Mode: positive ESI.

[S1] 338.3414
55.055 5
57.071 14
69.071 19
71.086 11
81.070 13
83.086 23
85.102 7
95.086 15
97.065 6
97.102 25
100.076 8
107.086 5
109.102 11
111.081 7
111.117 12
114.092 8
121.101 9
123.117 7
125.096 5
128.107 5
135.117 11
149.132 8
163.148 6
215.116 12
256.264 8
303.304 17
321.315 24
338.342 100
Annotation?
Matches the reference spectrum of FA 22:1 amide: C22H43NO, ion [M+H]+. Retention time: 732 s.
Assigned peaks: m/z 55.055 C4H7+; m/z 57.071 C4H9+; m/z 69.071 C5H9+; m/z 71.086 C5H11+; m/z 81.070 C6H9+; m/z 83.086 C6H11+; m/z 85.102 C6H13+; m/z 95.086 C7H11+; m/z 97.065 C6H9O+; m/z 97.102 C7H13+; m/z 100.076 C5H10NO+; m/z 107.086 C8H11+; m/z 109.102 C8H13+; m/z 111.081 C7H11O+; m/z 111.117 C8H15+; m/z 114.092 C6H12NO+; m/z 121.101 C9H13+; m/z 123.117 C9H15+; m/z 125.096 C8H13O+; m/z 128.107 C7H14NO+; m/z 135.117 C10H15+; m/z 149.132 C11H17+; m/z 163.148 C12H19+; m/z 303.304 C22H39+; m/z 321.315 C22H41O+; m/z 338.342 precursor

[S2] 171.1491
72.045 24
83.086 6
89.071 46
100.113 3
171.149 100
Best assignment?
Ion C9H19N2O+, likely [M+H]+ of C9H18N2O; structure open. Estimated probability 0.90. Retention time: 739 s.
Candidates for C9H18N2O [M+H]+, with the chance of each: 0.28 3-Cyclohexyl-1,1-dimethylurea, CN(C)C(=O)NC1CCCCC1; 0.72 none of these
Assigned peaks: m/z 72.045 C3H6NO+; m/z 83.086 C6H11+; m/z 89.071 C3H9N2O+; m/z 100.113 C6H14N+; m/z 171.149 precursor

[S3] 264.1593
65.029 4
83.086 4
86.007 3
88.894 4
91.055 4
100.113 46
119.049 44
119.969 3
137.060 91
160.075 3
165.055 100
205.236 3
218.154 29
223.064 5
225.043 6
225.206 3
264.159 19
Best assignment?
Ion C15H22NO3+, likely [M+H]+ of C15H21NO3; structure open. Estimated probability 0.98. Retention time: 709 s.
Candidates for C15H21NO3 [M+H]+, with the chance of each: 0.21 2-(cyclohexylamino)-2-(4-hydroxyphenyl)propanoic acid, CC(NC1CCCCC1)(C(=O)O)c1ccc(O)cc1; 0.79 none of these
Assigned peaks: m/z 91.055 C7H7+; m/z 100.113 C6H14N+; m/z 119.049 C8H7O+; m/z 137.060 C8H9O2+; m/z 165.055 C9H9O3+; m/z 218.154 C14H20NO+; m/z 264.159 precursor

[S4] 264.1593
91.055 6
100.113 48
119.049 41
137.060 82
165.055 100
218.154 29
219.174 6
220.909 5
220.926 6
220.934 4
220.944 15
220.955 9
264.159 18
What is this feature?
Ion C15H22NO3+, likely [M+H]+ of C15H21NO3; structure open. Likely class: Carboxylic acids and derivatives. Estimated probability 0.98. Retention time: 741 s.
Candidates for C15H21NO3 [M+H]+, with the chance of each: 0.21 2-(cyclohexylamino)-2-(4-hydroxyphenyl)propanoic acid, CC(NC1CCCCC1)(C(=O)O)c1ccc(O)cc1; 0.79 none of these
Assigned peaks: m/z 91.055 C7H7+; m/z 100.113 C6H14N+; m/z 119.049 C8H7O+; m/z 137.060 C8H9O2+; m/z 165.055 C9H9O3+; m/z 218.154 C14H20NO+; m/z 264.159 precursor

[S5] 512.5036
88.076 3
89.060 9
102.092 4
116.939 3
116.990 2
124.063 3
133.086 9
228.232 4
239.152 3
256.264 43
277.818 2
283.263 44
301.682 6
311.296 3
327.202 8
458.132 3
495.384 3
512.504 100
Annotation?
Ion formula C32H66NO3+; adduct and structure open. Estimated probability 0.99. Retention time: 735 s.
Assigned peaks: m/z 88.076 C4H10NO+; m/z 102.092 C5H12NO+; m/z 256.264 C16H34NO+; m/z 283.263 C18H35O2+; m/z 311.296 C20H39O2+; m/z 512.504 precursor

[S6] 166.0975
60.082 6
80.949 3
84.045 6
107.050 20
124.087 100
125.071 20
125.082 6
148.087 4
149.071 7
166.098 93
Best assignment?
Ion C8H12N3O+, likely [M+H]+ of C8H11N3O; structure open. Estimated probability 0.86. Retention time: 737 s.
Candidates for C8H11N3O [M+H]+, with the chance of each: 0.09 N-(2,5-dimethylpyrimidin-4-yl)acetamide, CC(=O)Nc1nc(C)ncc1C (in silico); 0.04 CC(=O)Nc1cnc(C)nc1C (in silico); 0.04 CC(=O)Nc1nc(C)cnc1C (in silico); 0.83 none of these
Assigned peaks: m/z 84.045 C4H6NO+; m/z 107.050 C7H7O+; m/z 124.087 C6H10N3+; m/z 125.071 C6H9N2O+; m/z 149.071 C8H9N2O+; m/z 166.098 precursor

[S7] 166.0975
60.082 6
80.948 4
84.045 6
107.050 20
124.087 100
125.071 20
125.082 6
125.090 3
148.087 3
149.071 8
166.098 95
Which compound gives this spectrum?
Ion C8H12N3O+, likely [M+H]+ of C8H11N3O; structure open. Estimated probability 0.86. Retention time: 731 s.
Candidates for C8H11N3O [M+H]+, with the chance of each: 0.09 N-(2,5-dimethylpyrimidin-4-yl)acetamide, CC(=O)Nc1nc(C)ncc1C (in silico); 0.04 CC(=O)Nc1cnc(C)nc1C (in silico); 0.04 CC(=O)Nc1nc(C)cnc1C (in silico); 0.83 none of these
Assigned peaks: m/z 84.045 C4H6NO+; m/z 107.050 C7H7O+; m/z 124.087 C6H10N3+; m/z 125.071 C6H9N2O+; m/z 149.071 C8H9N2O+; m/z 166.098 precursor

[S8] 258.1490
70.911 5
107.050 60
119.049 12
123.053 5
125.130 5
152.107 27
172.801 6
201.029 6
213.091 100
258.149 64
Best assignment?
Ion C16H20NO2+, likely [M+H]+ of C16H19NO2; structure open. Estimated probability 0.86. Retention time: 739 s.
Assigned peaks: m/z 107.050 C7H7O+; m/z 119.049 C8H7O+; m/z 152.107 C9H14NO+; m/z 213.091 C14H13O2+; m/z 258.149 precursor

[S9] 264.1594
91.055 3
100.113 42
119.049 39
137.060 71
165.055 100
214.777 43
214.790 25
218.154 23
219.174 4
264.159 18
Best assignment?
Ion C15H22NO3+, likely [M+H]+ of C15H21NO3; structure open. Estimated probability 0.97. Retention time: 747 s.
Candidates for C15H21NO3 [M+H]+, with the chance of each: 0.21 2-(cyclohexylamino)-2-(4-hydroxyphenyl)propanoic acid, CC(NC1CCCCC1)(C(=O)O)c1ccc(O)cc1; 0.79 none of these
Assigned peaks: m/z 100.113 C6H14N+; m/z 119.049 C8H7O+; m/z 137.060 C8H9O2+; m/z 165.055 C9H9O3+; m/z 218.154 C14H20NO+; m/z 264.159 precursor

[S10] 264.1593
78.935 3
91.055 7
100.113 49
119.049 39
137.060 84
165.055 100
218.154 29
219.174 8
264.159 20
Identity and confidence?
Ion C15H22NO3+, likely [M+H]+ of C15H21NO3; structure open. Estimated probability 0.99. Retention time: 727 s.
Candidates for C15H21NO3 [M+H]+, with the chance of each: 0.21 2-(cyclohexylamino)-2-(4-hydroxyphenyl)propanoic acid, CC(NC1CCCCC1)(C(=O)O)c1ccc(O)cc1; 0.79 none of these
Assigned peaks: m/z 91.055 C7H7+; m/z 100.113 C6H14N+; m/z 119.049 C8H7O+; m/z 137.060 C8H9O2+; m/z 165.055 C9H9O3+; m/z 218.154 C14H20NO+; m/z 264.159 precursor

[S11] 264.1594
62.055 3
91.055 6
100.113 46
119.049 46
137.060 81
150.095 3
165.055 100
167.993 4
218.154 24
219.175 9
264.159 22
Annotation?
Ion C15H22NO3+, likely [M+H]+ of C15H21NO3; structure open. Likely class: Carboxylic acids and derivatives. Estimated probability 0.99. Retention time: 714 s.
Candidates for C15H21NO3 [M+H]+, with the chance of each: 0.21 2-(cyclohexylamino)-2-(4-hydroxyphenyl)propanoic acid, CC(NC1CCCCC1)(C(=O)O)c1ccc(O)cc1; 0.79 none of these
Assigned peaks: m/z 91.055 C7H7+; m/z 100.113 C6H14N+; m/z 119.049 C8H7O+; m/z 137.060 C8H9O2+; m/z 165.055 C9H9O3+; m/z 218.154 C14H20NO+; m/z 264.159 precursor

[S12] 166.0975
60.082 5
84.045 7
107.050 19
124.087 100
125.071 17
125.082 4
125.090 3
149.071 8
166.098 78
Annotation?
Ion C8H12N3O+, likely [M+H]+ of C8H11N3O; structure open. Estimated probability 0.86. Retention time: 717 s.
Candidates for C8H11N3O [M+H]+, with the chance of each: 0.09 N-(2,5-dimethylpyrimidin-4-yl)acetamide, CC(=O)Nc1nc(C)ncc1C (in silico); 0.04 CC(=O)Nc1cnc(C)nc1C (in silico); 0.04 CC(=O)Nc1nc(C)cnc1C (in silico); 0.83 none of these
Assigned peaks: m/z 84.045 C4H6NO+; m/z 107.050 C7H7O+; m/z 124.087 C6H10N3+; m/z 125.071 C6H9N2O+; m/z 149.071 C8H9N2O+; m/z 166.098 precursor

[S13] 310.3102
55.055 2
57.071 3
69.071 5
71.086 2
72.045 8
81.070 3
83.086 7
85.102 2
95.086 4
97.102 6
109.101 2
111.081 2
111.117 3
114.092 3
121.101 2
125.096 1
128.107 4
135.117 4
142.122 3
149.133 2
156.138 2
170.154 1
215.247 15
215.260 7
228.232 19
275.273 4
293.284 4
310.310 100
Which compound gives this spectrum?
Ion formula C20H40NO+; adduct and structure open. Possibly formed in the source. Estimated probability 1.00. Retention time: 712 s.
Assigned peaks: m/z 55.055 C4H7+; m/z 57.071 C4H9+; m/z 69.071 C5H9+; m/z 71.086 C5H11+; m/z 72.045 C3H6NO+; m/z 81.070 C6H9+; m/z 83.086 C6H11+; m/z 85.102 C6H13+; m/z 95.086 C7H11+; m/z 97.102 C7H13+; m/z 109.101 C8H13+; m/z 111.081 C7H11O+; m/z 111.117 C8H15+; m/z 114.092 C6H12NO+; m/z 121.101 C9H13+; m/z 125.096 C8H13O+; m/z 128.107 C7H14NO+; m/z 135.117 C10H15+; m/z 142.122 C8H16NO+; m/z 149.133 C11H17+; m/z 156.138 C9H18NO+; m/z 170.154 C10H20NO+; m/z 228.232 C14H30NO+; m/z 275.273 C20H35+; m/z 293.284 C20H37O+; m/z 310.310 precursor

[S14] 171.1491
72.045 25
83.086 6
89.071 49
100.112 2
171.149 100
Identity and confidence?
Ion C9H19N2O+, likely [M+H]+ of C9H18N2O; structure open. Estimated probability 0.90. Retention time: 717 s.
Candidates for C9H18N2O [M+H]+, with the chance of each: 0.28 3-Cyclohexyl-1,1-dimethylurea, CN(C)C(=O)NC1CCCCC1; 0.72 none of these
Assigned peaks: m/z 72.045 C3H6NO+; m/z 83.086 C6H11+; m/z 89.071 C3H9N2O+; m/z 171.149 precursor

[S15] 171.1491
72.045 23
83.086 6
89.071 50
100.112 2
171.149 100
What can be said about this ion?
Ion C9H19N2O+, likely [M+H]+ of C9H18N2O; structure open. Estimated probability 0.90. Retention time: 728 s.
Candidates for C9H18N2O [M+H]+, with the chance of each: 0.28 3-Cyclohexyl-1,1-dimethylurea, CN(C)C(=O)NC1CCCCC1; 0.72 none of these
Assigned peaks: m/z 72.045 C3H6NO+; m/z 83.086 C6H11+; m/z 89.071 C3H9N2O+; m/z 100.112 C6H14N+; m/z 171.149 precursor

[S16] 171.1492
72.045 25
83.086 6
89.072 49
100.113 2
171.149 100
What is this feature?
Ion C9H19N2O+, likely [M+H]+ of C9H18N2O; structure open. Estimated probability 0.90. Retention time: 722 s.
Candidates for C9H18N2O [M+H]+, with the chance of each: 0.28 3-Cyclohexyl-1,1-dimethylurea, CN(C)C(=O)NC1CCCCC1; 0.72 none of these
Assigned peaks: m/z 72.045 C3H6NO+; m/z 83.086 C6H11+; m/z 89.072 C3H9N2O+; m/z 171.149 precursor

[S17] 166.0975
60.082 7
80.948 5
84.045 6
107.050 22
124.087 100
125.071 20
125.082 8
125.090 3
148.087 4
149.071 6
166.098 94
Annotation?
Ion C8H12N3O+, likely [M+H]+ of C8H11N3O; structure open. Estimated probability 0.87. Retention time: 744 s.
Candidates for C8H11N3O [M+H]+, with the chance of each: 0.09 N-(2,5-dimethylpyrimidin-4-yl)acetamide, CC(=O)Nc1nc(C)ncc1C (in silico); 0.04 CC(=O)Nc1cnc(C)nc1C (in silico); 0.04 CC(=O)Nc1nc(C)cnc1C (in silico); 0.83 none of these
Assigned peaks: m/z 84.045 C4H6NO+; m/z 107.050 C7H7O+; m/z 124.087 C6H10N3+; m/z 125.071 C6H9N2O+; m/z 149.071 C8H9N2O+; m/z 166.098 precursor

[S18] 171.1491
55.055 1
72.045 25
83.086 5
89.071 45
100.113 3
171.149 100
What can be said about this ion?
Ion C9H19N2O+, likely [M+H]+ of C9H18N2O; structure open. Estimated probability 0.90. Retention time: 733 s.
Candidates for C9H18N2O [M+H]+, with the chance of each: 0.28 3-Cyclohexyl-1,1-dimethylurea, CN(C)C(=O)NC1CCCCC1; 0.72 none of these
Assigned peaks: m/z 72.045 C3H6NO+; m/z 83.086 C6H11+; m/z 89.071 C3H9N2O+; m/z 100.113 C6H14N+; m/z 171.149 precursor

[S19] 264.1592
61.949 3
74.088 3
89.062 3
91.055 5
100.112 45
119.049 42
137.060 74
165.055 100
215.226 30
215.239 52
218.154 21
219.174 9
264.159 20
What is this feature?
Ion C15H22NO3+, likely [M+H]+ of C15H21NO3; structure open. Estimated probability 0.96. Retention time: 734 s.
Candidates for C15H21NO3 [M+H]+, with the chance of each: 0.21 2-(cyclohexylamino)-2-(4-hydroxyphenyl)propanoic acid, CC(NC1CCCCC1)(C(=O)O)c1ccc(O)cc1; 0.79 none of these
Assigned peaks: m/z 91.055 C7H7+; m/z 100.112 C6H14N+; m/z 119.049 C8H7O+; m/z 137.060 C8H9O2+; m/z 165.055 C9H9O3+; m/z 218.154 C14H20NO+; m/z 264.159 precursor

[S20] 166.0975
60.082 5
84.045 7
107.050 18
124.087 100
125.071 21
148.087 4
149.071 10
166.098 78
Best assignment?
Ion C8H12N3O+, likely [M+H]+ of C8H11N3O; structure open. Estimated probability 0.85. Retention time: 710 s.
Candidates for C8H11N3O [M+H]+, with the chance of each: 0.09 N-(2,5-dimethylpyrimidin-4-yl)acetamide, CC(=O)Nc1nc(C)ncc1C (in silico); 0.04 CC(=O)Nc1cnc(C)nc1C (in silico); 0.04 CC(=O)Nc1nc(C)cnc1C (in silico); 0.83 none of these
Assigned peaks: m/z 84.045 C4H6NO+; m/z 107.050 C7H7O+; m/z 124.087 C6H10N3+; m/z 125.071 C6H9N2O+; m/z 149.071 C8H9N2O+; m/z 166.098 precursor

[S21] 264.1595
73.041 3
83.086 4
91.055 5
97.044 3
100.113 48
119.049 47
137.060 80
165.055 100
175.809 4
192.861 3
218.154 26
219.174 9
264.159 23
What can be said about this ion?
Ion C15H22NO3+, likely [M+H]+ of C15H21NO3; structure open. Estimated probability 0.99. Retention time: 720 s.
Candidates for C15H21NO3 [M+H]+, with the chance of each: 0.21 2-(cyclohexylamino)-2-(4-hydroxyphenyl)propanoic acid, CC(NC1CCCCC1)(C(=O)O)c1ccc(O)cc1; 0.79 none of these
Assigned peaks: m/z 91.055 C7H7+; m/z 100.113 C6H14N+; m/z 119.049 C8H7O+; m/z 137.060 C8H9O2+; m/z 165.055 C9H9O3+; m/z 218.154 C14H20NO+; m/z 264.159 precursor

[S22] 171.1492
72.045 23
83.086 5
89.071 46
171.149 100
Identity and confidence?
Ion C9H19N2O+, likely [M+H]+ of C9H18N2O; structure open. Estimated probability 0.90. Retention time: 711 s.
Candidates for C9H18N2O [M+H]+, with the chance of each: 0.28 3-Cyclohexyl-1,1-dimethylurea, CN(C)C(=O)NC1CCCCC1; 0.72 none of these
Assigned peaks: m/z 72.045 C3H6NO+; m/z 83.086 C6H11+; m/z 89.071 C3H9N2O+; m/z 171.149 precursor

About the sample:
Method: laboratory 8
Run type: pooled QC
Data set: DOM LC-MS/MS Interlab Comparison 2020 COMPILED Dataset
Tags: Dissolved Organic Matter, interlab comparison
